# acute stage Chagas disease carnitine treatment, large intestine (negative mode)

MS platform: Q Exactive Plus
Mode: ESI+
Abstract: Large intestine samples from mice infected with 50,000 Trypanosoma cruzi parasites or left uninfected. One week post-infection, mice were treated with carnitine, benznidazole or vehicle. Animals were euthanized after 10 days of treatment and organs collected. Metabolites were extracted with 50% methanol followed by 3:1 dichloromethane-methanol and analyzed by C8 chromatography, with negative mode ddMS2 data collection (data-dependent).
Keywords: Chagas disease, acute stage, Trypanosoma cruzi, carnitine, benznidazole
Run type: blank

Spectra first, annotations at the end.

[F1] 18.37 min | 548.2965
S [above 50% of base peak]:
207.998 [C3H8NNaO6P+],461.264 [C21H43NaO7P+],548.294 [C24H48NNaO9P+ precursor]
M [15-50%]:
57.071 [C4H9+],71.086 [C5H11+],120.966,341.303,443.251
W [below 15%]:
64.978,65.023 [CH5O3+],81.070 [C6H9+],85.102 [C6H13+],95.086 [C7H11+],99.049,100.034,103.039 [C4H7O3+],149.935,176.992 [C3H7NaO5P+],195.002 [C3H9NaO6P+],521.424
[F2] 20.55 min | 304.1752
S [above 50% of base peak]:
113.060 [C6H9O2+]
M [15-50%]:
91.054 [C7H7+],215.127 [C11H19O4+]
W [below 15%]:
69.034 [C4H5O+]
[F3] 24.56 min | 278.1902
S [above 50% of base peak]:
278.190 [C20H24N+ precursor]
M [15-50%]:
91.055 [C7H7+ benzyl/tropylium],105.070 [C8H9+],117.070 [C9H9+],191.085 [C15H11+],233.132 [C18H17+]
W [below 15%]:
58.065 [C3H8N+ dimethyliminium],64.978,84.081 [C5H10N+],114.888,129.070 [C10H9+],155.085 [C12H11+],178.078,179.086 [C14H11+],203.086,205.101 [C16H13+],218.109 [C17H14+•]
[F4] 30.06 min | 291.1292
S [above 50% of base peak]:
291.129 [C20H20P+ precursor]
W [below 15%]:
79.055,101.126,129.975,183.036 [C12H8P+],261.082 [C18H14P+],262.089,278.275
[F5] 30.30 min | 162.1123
S [above 50% of base peak]:
58.066 [C3H8N+],82.014,100.025,102.092 [C5H12NO+],120.102 [C5H14NO2+]
M [15-50%]:
88.076 [C4H10NO+],113.964,118.035,123.040
W [below 15%]:
62.982,69.034 [C4H5O+],72.938,95.061,99.996,105.070,106.065,107.073,118.065,120.081,121.088,123.011,123.055,124.011,135.104,136.076,136.086,136.111,140.972,149.120
[F6] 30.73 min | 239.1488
S [above 50% of base peak]:
89.060 [C4H9O2+]
M [15-50%]:
133.086 [C6H13O3+],192.911
W [below 15%]:
56.965,57.070 [C4H9+],62.982,64.978,69.070 [C5H9+],81.070 [C6H9+],83.086 [C6H11+],90.977,93.070 [C7H9+],95.086 [C7H11+],107.086 [C8H11+],109.101 [C8H13+],128.954,174.901,174.991
[F7] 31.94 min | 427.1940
S [above 50% of base peak]:
427.193 [C19H32NaO9+ precursor]
M [15-50%]:
237.109 [C11H18NaO4+]
W [below 15%]:
64.978,110.943,128.056,195.063 [C8H12NaO4+],213.073 [C8H14NaO5+],299.111 [C12H20NaO7+],323.144
[F8] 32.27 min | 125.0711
S [above 50% of base peak]:
125.071 [C6H9N2O+ precursor]
M [15-50%]:
84.045 [C4H6NO+],84.056
W [below 15%]:
56.050 [C3H6N+],80.050 [C5H6N+],82.065 [C5H8N+],83.061 [C4H7N2+],96.068,97.076 [C5H9N2+],107.060 [C6H7N2+]
[F9] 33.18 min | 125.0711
S [above 50% of base peak]:
125.071 [C6H9N2O+ precursor]
M [15-50%]:
84.045 [C4H6NO+],84.056
W [below 15%]:
56.050 [C3H6N+],83.061 [C4H7N2+],97.076 [C5H9N2+],107.060 [C6H7N2+]
[F10] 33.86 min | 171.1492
S [above 50% of base peak]:
72.045 [C3H6NO+],89.071 [C3H9N2O+],171.149 [C9H19N2O+ precursor]
M [15-50%]:
55.055 [C4H7+],83.086 [C6H11+],88.953
W [below 15%]:
62.982,84.045 [C4H6NO+]
[F11] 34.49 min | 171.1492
S [above 50% of base peak]:
72.045 [C3H6NO+],89.071 [C3H9N2O+],171.149 [C9H19N2O+ precursor]
M [15-50%]:
55.055 [C4H7+],83.086 [C6H11+],88.953
W [below 15%]:
84.045 [C4H6NO+],130.049
[F12] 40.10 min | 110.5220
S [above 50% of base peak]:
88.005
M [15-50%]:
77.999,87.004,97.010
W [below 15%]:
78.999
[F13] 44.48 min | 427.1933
S [above 50% of base peak]:
427.193 [C19H32NaO9+ precursor]
M [15-50%]:
237.109 [C11H18NaO4+],323.146 [C15H24NaO6+]
W [below 15%]:
64.978,136.018,195.063 [C8H12NaO4+],213.073 [C8H14NaO5+],281.100 [C12H18NaO6+],299.108,417.816
[F14] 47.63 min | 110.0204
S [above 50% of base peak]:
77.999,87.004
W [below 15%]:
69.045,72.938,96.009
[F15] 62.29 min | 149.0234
S [above 50% of base peak]:
149.023 [C8H5O3+ precursor]
M [15-50%]:
65.039 [C5H5+],105.034 [C7H5O+],108.056,121.029 [C7H5O2+]
W [below 15%]:
67.029,71.900,81.045,93.070,121.040,122.071,132.055
[F16] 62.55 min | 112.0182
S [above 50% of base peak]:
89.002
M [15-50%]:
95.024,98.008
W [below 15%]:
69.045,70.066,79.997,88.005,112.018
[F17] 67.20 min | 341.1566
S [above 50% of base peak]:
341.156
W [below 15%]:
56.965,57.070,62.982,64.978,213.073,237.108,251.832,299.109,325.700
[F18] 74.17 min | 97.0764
S [above 50% of base peak]:
97.076 [C5H9N2+ precursor]
M [15-50%]:
56.050 [C3H6N+],69.045 [C3H5N2+]
W [below 15%]:
55.019,68.050 [C4H6N+],70.066 [C4H8N+],80.014,80.050 [C5H6N+],82.053,95.024

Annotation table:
F1 (548.2965): Lipid LPS 18:0 (C24H48NO9P, [M+Na]+); chains and positions are not fixed.
F2 (304.1752): Composition C14H26NO6+; not identified further. Estimated probability 1.00.
F3 (278.1902): [M+H]+ of Amitriptyline (C20H23N); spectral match. CN(C)CCC=C1c2ccccc2CCc2ccccc21
F4 (291.1292): Ethyltriphenylphosphonium, CC[P+](c1ccccc1)(c1ccccc1)c1ccccc1; C20H20P, [M]+. No standard was run. Likely class: Benzene and substituted derivatives. Estimated probability 0.90.
Structure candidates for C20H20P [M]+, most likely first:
Ethyltriphenylphosphonium, CC[P+](c1ccccc1)(c1ccccc1)c1ccccc1 90%
other 10%
F5 (162.1123): Composition C7H16NO3+; not identified further.
F6 (239.1488): Likely formula C10H22O6 ([M+H]+, ion C10H23O6+). Likely class: Organooxygen compounds.
Structure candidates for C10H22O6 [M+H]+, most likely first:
pentaethylene glycol, OCCOCCOCCOCCOCCO 30%
other 70%
F7 (427.1940): Likely formula C19H32O9 ([M+Na]+, ion C19H32NaO9+). Likely class: Carboxylic acids and derivatives. Estimated probability 0.98.
Structure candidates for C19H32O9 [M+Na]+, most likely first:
CC(O)CC(=O)OC(C)CC(=O)OC(C)CC(=O)OC(C)CC(=O)OC(C)C (in silico) 20%
other 80%
F8 (125.0711): Composition C6H9N2O+; not identified further. Likely class: Diazines.
F9 (125.0711): Composition C6H9N2O+; not identified further. Likely class: Diazines.
F10 (171.1492): Likely formula C9H18N2O ([M+H]+, ion C9H19N2O+). Estimated probability 0.90.
Structure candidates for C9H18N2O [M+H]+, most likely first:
3-Cyclohexyl-1,1-dimethylurea, CN(C)C(=O)NC1CCCCC1 36%
other 64%
F11 (171.1492): Likely formula C9H18N2O ([M+H]+, ion C9H19N2O+). Estimated probability 0.90.
Structure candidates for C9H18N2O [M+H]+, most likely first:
3-Cyclohexyl-1,1-dimethylurea, CN(C)C(=O)NC1CCCCC1 36%
other 64%
F12 (110.5220): Not annotated.
F13 (427.1933): Likely formula C19H32O9 ([M+Na]+, ion C19H32NaO9+).
Structure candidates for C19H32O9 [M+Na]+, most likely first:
CC(O)CC(=O)OC(C)CC(=O)OC(C)CC(=O)OC(C)CC(=O)OC(C)C (in silico) 20%
other 80%
F14 (110.0204): Not annotated.
F15 (149.0234): Composition C8H5O3+; not identified further.
F16 (112.0182): Unknown.
F17 (341.1566): No annotation.
F18 (97.0764): Composition C5H9N2+; not identified further.
